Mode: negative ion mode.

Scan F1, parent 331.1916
59.012 14
75.007 3
93.033 4
137.023 5
235.149 2 C18H19- (loss of C2H8O4)
251.180 29 C19H23- (loss of CH4O4)
253.161 1
265.160 3 C19H21O- (loss of CH6O3)
267.176 2 C19H23O- (loss of CH2O2 + H2O)
269.191 35 C19H25O- (loss of CH2O3)
271.014 2
287.201 4
313.181 25 C20H25O3- (loss of H2O)
331.192 100 C20H27O4- precursor
-> Composition C20H27O4-; not identified further. Estimated probability 1.00. CE 27.5.

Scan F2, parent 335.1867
59.012 2
93.033 2
106.041 2
121.028 3
173.045 4 C7H9O5-
245.191 10 C17H25O- (loss of C2H2O4)
247.207 12 C17H27O- (loss of C2O4)
273.186 80 C18H25O2- (loss of CH2O3)
274.190 6
291.197 23 C18H27O3- (loss of CO2)
335.187 100 C19H27O5- precursor
-> Likely formula C19H28O5 ([M-H]-, ion C19H27O5-). Class: Fatty Acyls. Estimated probability 0.99. CE 27.5.
Structure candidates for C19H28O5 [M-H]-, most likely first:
- O=C(O)CCCCCCCCCCCc1cccc(O)c1C(=O)O (in silico) (0.13)
- none of these (0.87)

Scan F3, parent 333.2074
57.033 3
59.012 5
83.049 3
109.065 2
214.064 2
217.159 5 C15H21O-
269.192 5 C19H25O- (loss of CH2O2 + H2O)
271.134 5 C17H19O3- (loss of C3H10O)
271.207 10 C19H27O- (loss of CH2O3)
287.202 3 C19H27O2- (loss of CH2O2)
289.147 2
315.197 33 C20H27O3- (loss of H2O)
316.201 2
333.207 100 C20H29O4- precursor
-> Composition C20H29O4-; not identified further. Estimated probability 1.00. CE 27.5.

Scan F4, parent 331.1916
59.012 3
106.041 3
107.049 5
119.049 10
121.028 4
133.065 7
137.023 2
147.080 2
189.091 14 C12H13O2-
205.123 28 C13H17O2-
217.123 7 C14H17O2-
287.202 69 C19H27O2- (loss of CO2)
288.204 3
331.192 100 C20H27O4- precursor
-> Composition C20H27O4-; not identified further. Estimated probability 1.00. CE 27.5.

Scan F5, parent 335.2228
106.041 7
119.049 3
121.028 4
261.222 7 C18H29O- (loss of C2H2O3)
273.222 4
289.217 43 C19H29O2- (loss of CH2O2)
290.221 3
291.233 89 C19H31O2- (loss of CO2)
292.236 9
335.223 100 C20H31O4- precursor
-> Composition C20H31O4-; not identified further. Estimated probability 1.00. CE 27.5.

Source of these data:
Study organism: Ginkgo biloba
Instrument: Q Exactive
Data set: Reference metabolome of Ginkgo biloba, several tissues, redundant spectra removed
